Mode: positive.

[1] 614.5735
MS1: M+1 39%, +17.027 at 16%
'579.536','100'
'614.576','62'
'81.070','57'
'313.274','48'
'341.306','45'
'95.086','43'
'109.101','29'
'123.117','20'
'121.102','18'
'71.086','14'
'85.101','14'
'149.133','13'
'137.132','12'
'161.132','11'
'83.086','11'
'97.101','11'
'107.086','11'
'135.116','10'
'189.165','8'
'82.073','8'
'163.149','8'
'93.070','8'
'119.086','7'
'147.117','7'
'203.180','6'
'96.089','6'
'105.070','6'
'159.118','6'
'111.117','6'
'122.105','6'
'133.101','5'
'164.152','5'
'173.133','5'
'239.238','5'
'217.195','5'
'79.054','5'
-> Lipid: DG 16:0_18:0 (C37H72O5, [M+NH4]+). Retention time: 7.5 min. Collision energy 30.
Peak assignments: m/z 614.576 C37H76NO5+ (precursor); m/z 579.536 C37H71O4+; m/z 341.306 C21H41O3+; m/z 313.274 C19H37O3+; m/z 239.238 C16H31O+; m/z 217.195 C16H25+; m/z 203.180 C15H23+; m/z 189.165 C14H21+; m/z 173.133 C13H17+; m/z 163.149 C12H19+; m/z 161.132 C12H17+; m/z 159.118 C12H15+; m/z 149.133 C11H17+; m/z 147.117 C11H15+; m/z 137.132 C10H17+; m/z 135.116 C10H15+; m/z 133.101 C10H13+; m/z 123.117 C9H15+; m/z 121.102 C9H13+; m/z 119.086 C9H11+; m/z 111.117 C8H15+; m/z 109.101 C8H13+; m/z 107.086 C8H11+; m/z 105.070 C8H9+; m/z 97.101 C7H13+; m/z 95.086 C7H11+; m/z 93.070 C7H9+; m/z 85.101 C6H13+; m/z 83.086 C6H11+; m/z 81.070 C6H9+; m/z 79.054 C6H7+; m/z 71.086 C5H11+

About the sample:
Sample origin: Arabidopsis thaliana
Acquired on: Thermo Q Exactive HF hybrid Orbitrap
Material: plant tissue
Method: lipidomics, CSH C18, positive mode
Data set: Arabidopsis Nit1 knockout metabolomics
